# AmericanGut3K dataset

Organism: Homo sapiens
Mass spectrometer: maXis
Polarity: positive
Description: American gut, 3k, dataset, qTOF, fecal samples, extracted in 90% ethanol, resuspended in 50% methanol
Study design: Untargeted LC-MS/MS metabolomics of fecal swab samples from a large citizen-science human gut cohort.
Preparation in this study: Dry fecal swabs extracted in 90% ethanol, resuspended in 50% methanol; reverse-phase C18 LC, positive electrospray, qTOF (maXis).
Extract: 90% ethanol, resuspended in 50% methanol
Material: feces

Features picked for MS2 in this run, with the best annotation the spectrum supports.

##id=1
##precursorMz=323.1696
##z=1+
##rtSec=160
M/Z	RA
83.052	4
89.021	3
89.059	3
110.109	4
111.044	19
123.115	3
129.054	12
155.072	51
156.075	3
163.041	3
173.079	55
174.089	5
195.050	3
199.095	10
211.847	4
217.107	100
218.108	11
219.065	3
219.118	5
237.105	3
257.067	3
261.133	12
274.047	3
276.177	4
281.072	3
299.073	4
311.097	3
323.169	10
Composition C14H27O8+; not identified further. Class: Fatty Acyls.
Annotated peaks: 323.169 = C14H27O8+ (precursor); 261.133 = C12H21O6+; 217.107 = C10H17O5+; 155.072 = C8H11O3+; 129.054 = C6H9O3+; 111.044 = C6H7O2+

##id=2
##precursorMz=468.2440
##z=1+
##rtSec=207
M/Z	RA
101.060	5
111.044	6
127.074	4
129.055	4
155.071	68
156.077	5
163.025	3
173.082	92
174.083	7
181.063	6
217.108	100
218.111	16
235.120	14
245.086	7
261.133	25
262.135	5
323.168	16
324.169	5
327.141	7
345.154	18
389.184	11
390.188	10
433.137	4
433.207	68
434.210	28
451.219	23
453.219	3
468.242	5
Ion C20H38NO11+, likely [M+NH4]+ of C20H34O11; structure open. Class: Carboxylic acids and derivatives.
Chance of each structure for C20H34O11 [M+NH4]+: 0.07 O=C(O)CCCCC(=O)OCCOCCOCCOCCOC(=O)CCCCC(=O)O; 0.05 O=C(CCCCC(=O)OCCOCCOC(=O)CCCCC(=O)OCCO)OCCO (in silico); 0.88 not listed
Annotated peaks: 451.219 = C20H35O11+; 433.207 = C20H33O10+; 390.188 = C18H30O9+•; 261.133 = C12H21O6+; 217.108 = C10H17O5+; 173.082 = C8H13O4+; 155.071 = C8H11O3+; 111.044 = C6H7O2+; 101.060 = C5H9O2+

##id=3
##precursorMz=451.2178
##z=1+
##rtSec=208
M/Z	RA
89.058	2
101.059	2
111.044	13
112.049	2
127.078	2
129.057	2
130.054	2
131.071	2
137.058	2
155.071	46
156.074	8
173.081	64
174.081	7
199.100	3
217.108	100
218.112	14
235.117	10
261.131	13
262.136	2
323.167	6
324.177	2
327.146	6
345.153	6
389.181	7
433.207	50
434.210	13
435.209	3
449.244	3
Ion C20H35O11+, likely [M+H]+ of C20H34O11; structure open. Class: Carboxylic acids and derivatives.
Chance of each structure for C20H34O11 [M+H]+: 0.08 O=C(O)CCCCC(=O)OCCOCCOC(=O)CCCCC(=O)OCCOCCO (in silico); 0.06 O=C(CCCCC(=O)OCCOCCOC(=O)CCCCC(=O)OCCO)OCCO (in silico); 0.86 not listed
Annotated peaks: 433.207 = C20H33O10+; 389.181 = C18H29O9+; 235.117 = C10H19O6+; 217.108 = C10H17O5+; 173.081 = C8H13O4+; 155.071 = C8H11O3+; 111.044 = C6H7O2+

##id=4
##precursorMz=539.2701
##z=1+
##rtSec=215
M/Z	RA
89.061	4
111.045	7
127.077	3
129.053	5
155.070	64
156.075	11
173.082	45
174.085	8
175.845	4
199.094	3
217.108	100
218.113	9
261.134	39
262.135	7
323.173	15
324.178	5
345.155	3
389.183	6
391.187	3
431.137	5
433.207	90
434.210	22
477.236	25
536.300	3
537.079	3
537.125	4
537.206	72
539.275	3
Ion C24H43O13+, likely [M+H]+ of C24H42O13; structure open. Class: Carboxylic acids and derivatives.
Chance of each structure for C24H42O13 [M+H]+: 0.13 O=C(CCCCC(=O)OCCOCCOC(=O)CCCCC(=O)OCCOCCO)OCCOCCO (in silico); 0.87 not listed
Annotated peaks: 539.275 = C24H43O13+ (precursor); 477.236 = C22H37O11+; 433.207 = C20H33O10+; 261.134 = C12H21O6+; 217.108 = C10H17O5+; 173.082 = C8H13O4+; 155.070 = C8H11O3+; 111.045 = C6H7O2+

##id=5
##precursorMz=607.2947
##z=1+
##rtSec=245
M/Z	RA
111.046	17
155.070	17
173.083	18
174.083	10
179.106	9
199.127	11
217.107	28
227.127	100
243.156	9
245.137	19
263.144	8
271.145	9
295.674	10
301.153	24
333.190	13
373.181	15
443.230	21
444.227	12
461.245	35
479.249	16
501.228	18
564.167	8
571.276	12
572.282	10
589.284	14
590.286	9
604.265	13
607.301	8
Formula only (level 4): C31H36F2N8O3, [M+H]+.
Annotated peaks: 607.301 = C31H37F2N8O3+ (precursor); 589.284 = C31H35F2N8O2+; 571.276 = C31H33F2N8O+; 501.228 = C27H28FN7O2+•; 479.249 = C25H29F2N8+; 333.190 = C18H23F2N4+; 245.137 = C8H17N6O3+; 217.107 = C9H11N7+•; 111.046 = C3H8FO3+

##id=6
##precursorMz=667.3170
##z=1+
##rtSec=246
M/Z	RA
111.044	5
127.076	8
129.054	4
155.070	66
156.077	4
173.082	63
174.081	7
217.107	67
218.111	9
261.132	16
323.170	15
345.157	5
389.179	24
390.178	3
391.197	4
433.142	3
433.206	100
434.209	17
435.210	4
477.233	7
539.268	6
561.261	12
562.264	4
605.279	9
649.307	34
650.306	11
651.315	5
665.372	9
Ion C30H51O16+, likely [M+H]+ of C30H50O16; structure open. Class: Carboxylic acids and derivatives.
Annotated peaks: 649.307 = C30H49O15+; 477.233 = C22H37O11+; 433.206 = C20H33O10+; 323.170 = C14H27O8+; 217.107 = C10H17O5+; 173.082 = C8H13O4+; 155.070 = C8H11O3+; 127.076 = C7H11O2+; 111.044 = C6H7O2+

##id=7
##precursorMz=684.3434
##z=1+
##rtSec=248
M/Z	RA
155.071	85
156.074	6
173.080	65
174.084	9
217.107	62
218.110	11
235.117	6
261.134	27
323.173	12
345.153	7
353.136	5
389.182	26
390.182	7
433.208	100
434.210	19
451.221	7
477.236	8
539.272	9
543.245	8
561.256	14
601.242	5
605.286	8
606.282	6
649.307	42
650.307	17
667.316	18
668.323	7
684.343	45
Ion C30H54NO16+, likely [M+NH4]+ of C30H50O16; structure open. Class: Carboxylic acids and derivatives.
Chance of each structure for C30H50O16 [M+NH4]+: 0.16 O=C(O)CCCCC(=O)OCCOCCOC(=O)CCCCC(=O)OCCOCCOC(=O)CCCCC(=O)OCCOCCO (in silico); 0.84 not listed
Annotated peaks: 684.343 = C30H54NO16+ (precursor); 667.316 = C30H51O16+; 649.307 = C30H49O15+; 539.272 = C24H43O13+; 433.208 = C20H33O10+; 389.182 = C18H29O9+; 323.173 = C17H25NO5+•; 261.134 = C12H21O6+; 217.107 = C10H17O5+; 155.071 = C8H11O3+

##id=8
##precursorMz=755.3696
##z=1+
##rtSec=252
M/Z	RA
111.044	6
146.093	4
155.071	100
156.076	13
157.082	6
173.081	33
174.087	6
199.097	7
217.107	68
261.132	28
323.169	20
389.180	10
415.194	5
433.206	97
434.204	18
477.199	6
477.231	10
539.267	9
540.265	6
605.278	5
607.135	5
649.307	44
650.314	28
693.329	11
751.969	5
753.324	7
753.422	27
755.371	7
Composition C34H59O18+; not identified further.
Annotated peaks: 755.371 = C34H59O18+ (precursor); 650.314 = C30H50O15+•; 649.307 = C30H49O15+; 477.199 = C21H33O12+; 433.206 = C20H33O10+; 389.180 = C18H29O9+; 217.107 = C10H17O5+; 199.097 = C10H15O4+; 173.081 = C8H13O4+; 155.071 = C8H11O3+; 111.044 = C6H7O2+

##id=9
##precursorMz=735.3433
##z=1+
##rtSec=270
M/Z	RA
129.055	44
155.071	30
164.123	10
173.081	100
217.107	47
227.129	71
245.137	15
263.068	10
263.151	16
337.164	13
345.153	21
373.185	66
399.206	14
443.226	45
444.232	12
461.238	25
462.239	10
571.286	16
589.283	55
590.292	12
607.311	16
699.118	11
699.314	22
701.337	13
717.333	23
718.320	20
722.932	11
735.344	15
Formula C37H44F2N8O6 ([M+H]+), rings plus double bonds: 19. No structure assigned.
Annotated peaks: 735.344 = C37H45F2N8O6+ (precursor); 718.320 = C37H42F2N7O6+; 717.333 = C37H43F2N8O5+; 263.151 = C13H19N4O2+; 173.081 = C8H13O4+; 129.055 = C6H9O3+

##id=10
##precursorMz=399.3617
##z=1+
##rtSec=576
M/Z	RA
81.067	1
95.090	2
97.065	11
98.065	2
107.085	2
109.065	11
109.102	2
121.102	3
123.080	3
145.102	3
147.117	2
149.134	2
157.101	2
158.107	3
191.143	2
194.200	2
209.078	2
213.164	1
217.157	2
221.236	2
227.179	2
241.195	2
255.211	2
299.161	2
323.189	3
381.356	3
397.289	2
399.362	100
Composition C28H47O+; not identified further. Class: Steroids and steroid derivatives.
Chance of each structure for C28H46O [M+H]+: 0.20 CCC(C)CCCC(C)C1CCC2C3CCC4=CC(=O)CCC4(C)C3CCC12C; 0.09 Dihydrotachysterol, CC1CCC(O)CC1=CC=C1CCCC2(C)C1CCC2C(C)C=CC(C)C(C)C; 0.05 CC(C)CCCC(C)C1CCC2C3C(C)CC4=CC(=O)CCC4(C)C3CCC12C; 0.05 campest-4-en-3-one, CC(C)C(C)CCC(C)C1CCC2C3CCC4=CC(=O)CCC4(C)C3CCC12C; 0.61 not listed
Annotated peaks: 399.362 = C28H47O+ (precursor); 255.211 = C19H27+; 241.195 = C18H25+; 227.179 = C17H23+; 213.164 = C16H21+; 191.143 = C13H19O+; 157.101 = C12H13+; 147.117 = C11H15+; 123.080 = C8H11O+; 121.102 = C9H13+; 109.102 = C8H13+; 109.065 = C7H9O+; 107.085 = C8H11+; 97.065 = C6H9O+
